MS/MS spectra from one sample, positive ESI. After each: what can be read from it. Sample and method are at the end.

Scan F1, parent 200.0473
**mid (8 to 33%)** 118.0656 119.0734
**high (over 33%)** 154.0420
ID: [M+H]+ of Fenclonine (C9H10ClNO2); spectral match. NC(Cc1ccc(Cl)cc1)C(=O)O. Belongs to Carboxylic acids and derivatives. Retention time: 2.0 min. Collision energy 30.
Annotated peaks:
  m/z 154.0420 C8H9ClN+ loss of CH2O2
  m/z 119.0734 C8H9N+•
  m/z 118.0656 C8H8N+ loss of CH3ClO2

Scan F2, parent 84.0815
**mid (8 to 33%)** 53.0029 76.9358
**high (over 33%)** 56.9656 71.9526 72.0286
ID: Unassigned. Retention time: 2.0 min. Collision energy 30.

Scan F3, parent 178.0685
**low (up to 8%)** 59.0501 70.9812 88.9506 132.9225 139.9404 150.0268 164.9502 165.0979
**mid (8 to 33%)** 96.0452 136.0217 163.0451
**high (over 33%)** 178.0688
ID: The ion is C10H12NS+. Retention time: 7.0 min. Collision energy 30.
Annotated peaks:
  m/z 178.0688 C10H12NS+ (precursor)
  m/z 163.0451 C9H9NS+•
  m/z 136.0217 C7H6NS+ loss of C3H6

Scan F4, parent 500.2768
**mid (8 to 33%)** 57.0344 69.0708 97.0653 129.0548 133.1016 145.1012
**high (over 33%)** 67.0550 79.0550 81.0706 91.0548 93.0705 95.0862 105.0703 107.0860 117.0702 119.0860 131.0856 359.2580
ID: Level 3: LPE 20:5 | C25H42NO7P | [M+H]+. Retention time: 6.6 min. Collision energy 30.
Annotated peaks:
  m/z 145.1012 C11H13+
  m/z 133.1016 C10H13+
  m/z 131.0856 C10H11+
  m/z 129.0548 C6H9O3+
  m/z 119.0860 C9H11+
  m/z 117.0702 C9H9+
  m/z 107.0860 C8H11+
  m/z 105.0703 C8H9+
  m/z 97.0653 C6H9O+
  m/z 95.0862 C7H11+
  m/z 93.0705 C7H9+
  m/z 91.0548 C7H7+
  m/z 81.0706 C6H9+
  m/z 79.0550 C6H7+
  m/z 69.0708 C5H9+
  m/z 67.0550 C5H7+
  m/z 57.0344 C3H5O+

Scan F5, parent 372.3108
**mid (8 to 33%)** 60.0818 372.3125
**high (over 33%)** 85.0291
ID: The ion is C21H42NO4+. Class: Fatty Acyls. Retention time: 6.2 min. Collision energy 30.
Annotated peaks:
  m/z 372.3125 C21H42NO4+ (precursor)
  m/z 85.0291 C4H5O2+
  m/z 60.0818 C3H10N+

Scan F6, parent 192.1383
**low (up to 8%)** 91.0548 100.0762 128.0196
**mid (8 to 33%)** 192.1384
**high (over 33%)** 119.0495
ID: The ion is C12H18NO+. Class: Benzene and substituted derivatives. Retention time: 5.2 min. Collision energy 30.
Annotated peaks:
  m/z 192.1384 C12H18NO+ (precursor)
  m/z 119.0495 C8H7O+ loss of C4H11N
  m/z 100.0762 C5H10NO+ loss of C7H8
  m/z 91.0548 C7H7+

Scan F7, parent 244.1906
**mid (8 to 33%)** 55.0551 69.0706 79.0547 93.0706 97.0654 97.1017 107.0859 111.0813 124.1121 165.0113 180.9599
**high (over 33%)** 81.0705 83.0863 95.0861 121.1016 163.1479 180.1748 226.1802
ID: Ion C13H26NO3+, likely [M+H]+ of C13H25NO3; structure open. Class: Fatty Acyls. Retention time: 4.4 min. Collision energy 30.
Annotated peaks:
  m/z 180.1748 C12H22N+ loss of CH2O2 + H2O
  m/z 163.1479 C12H19+ loss of CH7NO3
  m/z 124.1121 C8H14N+
  m/z 121.1016 C9H13+
  m/z 111.0813 C7H11O+
  m/z 107.0859 C8H11+
  m/z 97.1017 C7H13+
  m/z 97.0654 C6H9O+
  m/z 95.0861 C7H11+
  m/z 93.0706 C7H9+
  m/z 83.0863 C6H11+
  m/z 81.0705 C6H9+
  m/z 79.0547 C6H7+
  m/z 69.0706 C5H9+
  m/z 55.0551 C4H7+
Structure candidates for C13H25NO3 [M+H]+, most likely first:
  21% 13-amino-13-oxotridecanoic acid, NC(=O)CCCCCCCCCCCC(=O)O (in silico)
  79% something else

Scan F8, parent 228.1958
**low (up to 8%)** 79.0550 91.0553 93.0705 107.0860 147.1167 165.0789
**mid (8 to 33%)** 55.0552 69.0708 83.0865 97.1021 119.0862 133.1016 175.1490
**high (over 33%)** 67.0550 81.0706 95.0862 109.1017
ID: The ion is C13H26NO2+. Retention time: 6.2 min. Collision energy 30.
Annotated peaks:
  m/z 175.1490 C13H19+ loss of 2 H2O + NH3
  m/z 147.1167 C11H15+ loss of C2H11NO2
  m/z 133.1016 C10H13+ loss of C3H13NO2
  m/z 119.0862 C9H11+
  m/z 109.1017 C8H13+
  m/z 107.0860 C8H11+
  m/z 97.1021 C7H13+
  m/z 95.0862 C7H11+
  m/z 93.0705 C7H9+
  m/z 91.0553 C7H7+
  m/z 83.0865 C6H11+
  m/z 81.0706 C6H9+
  m/z 79.0550 C6H7+
  m/z 69.0708 C5H9+
  m/z 67.0550 C5H7+
  m/z 55.0552 C4H7+

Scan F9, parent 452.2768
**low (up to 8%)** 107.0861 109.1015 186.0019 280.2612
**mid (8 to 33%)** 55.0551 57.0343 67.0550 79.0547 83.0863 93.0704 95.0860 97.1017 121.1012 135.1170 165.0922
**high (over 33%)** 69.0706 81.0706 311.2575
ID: Lipid: LPE 16:1 (C21H42NO7P, [M+H]+). The chain is known only by its carbons and double bonds. Retention time: 6.7 min. Collision energy 30.
Annotated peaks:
  m/z 165.0922 C10H13O2+
  m/z 135.1170 C10H15+
  m/z 121.1012 C9H13+
  m/z 109.1015 C8H13+
  m/z 107.0861 C8H11+
  m/z 97.1017 C7H13+
  m/z 95.0860 C7H11+
  m/z 93.0704 C7H9+
  m/z 83.0863 C6H11+
  m/z 81.0706 C6H9+
  m/z 79.0547 C6H7+
  m/z 69.0706 C5H9+
  m/z 67.0550 C5H7+
  m/z 57.0343 C3H5O+
  m/z 55.0551 C4H7+

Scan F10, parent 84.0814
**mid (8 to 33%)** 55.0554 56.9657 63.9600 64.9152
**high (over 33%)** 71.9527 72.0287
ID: Unknown. Retention time: 2.5 min. Collision energy 30.

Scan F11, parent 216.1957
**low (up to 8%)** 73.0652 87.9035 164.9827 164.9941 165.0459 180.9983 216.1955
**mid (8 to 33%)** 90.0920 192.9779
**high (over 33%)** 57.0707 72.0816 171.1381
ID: Ion C12H26NO2+, likely [M+H]+ of C12H25NO2; structure open. Retention time: 3.2 min. Collision energy 30.
Annotated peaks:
  m/z 216.1955 C12H26NO2+ (precursor)
  m/z 171.1381 C10H19O2+ loss of C2H7N
  m/z 90.0920 C4H12NO+
  m/z 73.0652 C4H9O+
  m/z 72.0816 C4H10N+
  m/z 57.0707 C4H9+

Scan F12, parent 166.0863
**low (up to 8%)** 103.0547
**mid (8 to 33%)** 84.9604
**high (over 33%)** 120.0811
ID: Neutral formula C9H11NO2 ([M+H]+); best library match Phenylalanine, SMILES NC(Cc1ccccc1)C(=O)O. Compound class: Organic acids and derivatives / Carboxylic acids and derivatives. Retention time: 1.7 min. Collision energy 30.
Annotated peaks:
  m/z 120.0811 C8H10N+ loss of CH2O2
  m/z 103.0547 C8H7+ loss of CH5NO2

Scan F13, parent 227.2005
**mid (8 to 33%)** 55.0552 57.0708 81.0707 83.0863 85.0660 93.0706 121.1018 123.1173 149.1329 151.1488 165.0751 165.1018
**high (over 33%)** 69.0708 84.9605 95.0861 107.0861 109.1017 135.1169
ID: Ion C14H27O2+, likely [M+H]+ of C14H26O2; structure open. Retention time: 7.0 min. Collision energy 30.
Annotated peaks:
  m/z 151.1488 C11H19+ loss of C3H8O2
  m/z 149.1329 C11H17+ loss of C3H10O2
  m/z 123.1173 C9H15+
  m/z 121.1018 C9H13+
  m/z 109.1017 C8H13+
  m/z 107.0861 C8H11+
  m/z 95.0861 C7H11+
  m/z 93.0706 C7H9+
  m/z 85.0660 C5H9O+
  m/z 83.0863 C6H11+
  m/z 81.0707 C6H9+
  m/z 69.0708 C5H9+
  m/z 57.0708 C4H9+
  m/z 55.0552 C4H7+

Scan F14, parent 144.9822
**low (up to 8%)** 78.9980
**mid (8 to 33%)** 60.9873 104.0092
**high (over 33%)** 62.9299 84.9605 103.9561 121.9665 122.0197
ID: No annotation. Retention time: 6.2 min. Collision energy 30.

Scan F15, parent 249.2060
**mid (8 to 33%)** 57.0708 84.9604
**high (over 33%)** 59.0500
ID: The ion is C13H29O4+. Class: Organooxygen compounds. Retention time: 5.7 min. Collision energy 30.
Annotated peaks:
  m/z 59.0500 C3H7O+
  m/z 57.0708 C4H9+

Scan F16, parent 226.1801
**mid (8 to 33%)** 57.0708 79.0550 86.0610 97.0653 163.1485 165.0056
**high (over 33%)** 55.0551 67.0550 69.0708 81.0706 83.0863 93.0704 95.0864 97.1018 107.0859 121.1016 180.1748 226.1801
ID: The ion is C13H24NO2+. Retention time: 4.4 min. Collision energy 30.
Annotated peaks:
  m/z 226.1801 C13H24NO2+ (precursor)
  m/z 180.1748 C12H22N+ loss of CH2O2
  m/z 163.1485 C12H19+ loss of CH5NO2
  m/z 121.1016 C9H13+
  m/z 107.0859 C8H11+
  m/z 97.1018 C7H13+
  m/z 97.0653 C6H9O+
  m/z 95.0864 C7H11+
  m/z 93.0704 C7H9+
  m/z 86.0610 C4H8NO+
  m/z 83.0863 C6H11+
  m/z 81.0706 C6H9+
  m/z 79.0550 C6H7+
  m/z 69.0708 C5H9+
  m/z 67.0550 C5H7+
  m/z 57.0708 C4H9+
  m/z 55.0551 C4H7+

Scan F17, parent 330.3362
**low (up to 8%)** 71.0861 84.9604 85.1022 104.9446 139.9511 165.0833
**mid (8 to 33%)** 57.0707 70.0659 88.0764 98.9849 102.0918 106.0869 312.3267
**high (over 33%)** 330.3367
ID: The ion is C20H44NO2+. Retention time: 6.5 min. Collision energy 30.
Annotated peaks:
  m/z 330.3367 C20H44NO2+ (precursor)
  m/z 312.3267 C20H42NO+ loss of H2O
  m/z 85.1022 C6H13+
  m/z 71.0861 C5H11+
  m/z 57.0707 C4H9+

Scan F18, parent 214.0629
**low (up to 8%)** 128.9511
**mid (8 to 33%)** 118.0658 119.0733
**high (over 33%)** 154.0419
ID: Ion C10H13ClNO2+, likely [M+H]+ of C10H12ClNO2; structure open. Retention time: 2.4 min. Collision energy 30.
Annotated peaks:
  m/z 154.0419 C8H9ClN+ loss of C2H4O2
  m/z 119.0733 C8H9N+•
  m/z 118.0658 C8H8N+ loss of C2H5ClO2

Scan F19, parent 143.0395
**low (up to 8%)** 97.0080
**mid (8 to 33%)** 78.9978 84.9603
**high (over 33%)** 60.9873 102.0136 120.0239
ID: Not annotated. Retention time: 3.2 min. Collision energy 30.

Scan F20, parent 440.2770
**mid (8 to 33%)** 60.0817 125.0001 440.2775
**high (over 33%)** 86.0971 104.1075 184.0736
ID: Level 3: LPC 12:0 | C20H42NO7P | [M+H]+. Retention time: 5.4 min. Collision energy 30.
Annotated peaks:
  m/z 440.2775 C20H43NO7P+ (precursor)
  m/z 184.0736 C5H15NO4P+
  m/z 125.0001 C2H6O4P+
  m/z 104.1075 C5H14NO+
  m/z 86.0971 C5H12N+
  m/z 60.0817 C3H10N+

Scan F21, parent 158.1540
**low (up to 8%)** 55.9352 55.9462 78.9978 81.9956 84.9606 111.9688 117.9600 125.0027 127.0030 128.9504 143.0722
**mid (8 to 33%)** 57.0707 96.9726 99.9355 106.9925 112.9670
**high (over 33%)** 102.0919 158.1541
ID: The ion is C9H20NO+. Retention time: 5.4 min. Collision energy 30.
Annotated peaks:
  m/z 158.1541 C9H20NO+ (precursor)
  m/z 102.0919 C5H12NO+ loss of C4H8
  m/z 57.0707 C4H9+
Structure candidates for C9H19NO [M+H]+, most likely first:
  29% N,N-dibutylformamide, CCCCN(C=O)CCCC
  8% N-tert-butyl-2,2-dimethylpropanamide, CC(C)(C)NC(=O)C(C)(C)C
  63% something else

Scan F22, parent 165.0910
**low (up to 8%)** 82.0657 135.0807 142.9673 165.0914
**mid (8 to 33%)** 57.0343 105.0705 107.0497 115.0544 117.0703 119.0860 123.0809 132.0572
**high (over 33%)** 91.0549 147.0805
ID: Ion C10H13O2+, likely [M+H]+ of C10H12O2; structure open. Retention time: 2.8 min. Collision energy 30.
Annotated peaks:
  m/z 165.0914 C10H13O2+ (precursor)
  m/z 147.0805 C10H11O+ loss of H2O
  m/z 135.0807 C9H11O+ loss of CH2O
  m/z 132.0572 C9H8O+•
  m/z 123.0809 C8H11O+ loss of C2H2O
  m/z 119.0860 C9H11+ loss of CH2O2
  m/z 117.0703 C9H9+ loss of CH4O2
  m/z 115.0544 C9H7+ loss of CH6O2
  m/z 107.0497 C7H7O+ loss of C3H6O
  m/z 105.0705 C8H9+ loss of C2H4O2
  m/z 91.0549 C7H7+ loss of C3H6O2
  m/z 57.0343 C3H5O+
Structure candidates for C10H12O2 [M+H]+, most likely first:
  29% p-Methoxy coumaryl alcohol, COc1ccc(C=CCO)cc1
  8% Eugenol, C=CCc1ccc(O)c(OC)c1
  63% something else

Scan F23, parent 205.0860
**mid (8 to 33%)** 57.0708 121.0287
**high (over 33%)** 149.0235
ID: The ion is C12H13O3+. Class: Benzene and substituted derivatives. Retention time: 3.4 min. Collision energy 30.
Annotated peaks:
  m/z 149.0235 C8H5O3+ loss of C4H8
  m/z 121.0287 C7H5O2+ loss of C5H8O
  m/z 57.0708 C4H9+

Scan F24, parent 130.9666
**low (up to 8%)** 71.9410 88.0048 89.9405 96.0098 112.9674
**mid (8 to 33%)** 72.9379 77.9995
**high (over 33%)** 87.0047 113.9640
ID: Not annotated. Retention time: 4.0 min. Collision energy 30.

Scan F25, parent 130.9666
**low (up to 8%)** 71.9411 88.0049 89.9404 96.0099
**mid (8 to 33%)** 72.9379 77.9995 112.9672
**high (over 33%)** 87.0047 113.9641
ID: No confident match or formula. Retention time: 5.1 min. Collision energy 30.

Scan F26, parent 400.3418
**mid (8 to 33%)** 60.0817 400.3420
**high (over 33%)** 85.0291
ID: The ion is C23H46NO4+. Class: Fatty Acyls. Retention time: 7.0 min. Collision energy 30.
Annotated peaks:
  m/z 400.3420 C23H46NO4+ (precursor)
  m/z 85.0291 C4H5O2+
  m/z 60.0817 C3H10N+

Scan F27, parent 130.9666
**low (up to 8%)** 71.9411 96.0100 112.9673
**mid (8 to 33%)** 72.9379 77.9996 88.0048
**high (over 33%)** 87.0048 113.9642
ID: No confident match or formula. Retention time: 5.4 min. Collision energy 30.

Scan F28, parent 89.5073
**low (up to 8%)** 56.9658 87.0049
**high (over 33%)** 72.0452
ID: Unassigned. Retention time: 3.1 min. Collision energy 30.

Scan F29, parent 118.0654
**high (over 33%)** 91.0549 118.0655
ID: The ion is C8H8N+. May be an in-source fragment. Retention time: 2.0 min. Collision energy 30.
Annotated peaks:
  m/z 118.0655 C8H8N+ (precursor)
  m/z 91.0549 C7H7+ loss of HCN

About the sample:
Organism or sample type: Homo sapiens
Instrument: Thermo Q Exactive Orbitrap
Run details: method: positive mode, reversed phase; strain: T24 bladder cancer cell line; time: 24 h; material: cultured cells; chromatography: Reversed phase; Acquity UPLC HSS T3 (150 x 2.1mm,1.8um); treatment: Hypoxia plus glucose restriction
Study: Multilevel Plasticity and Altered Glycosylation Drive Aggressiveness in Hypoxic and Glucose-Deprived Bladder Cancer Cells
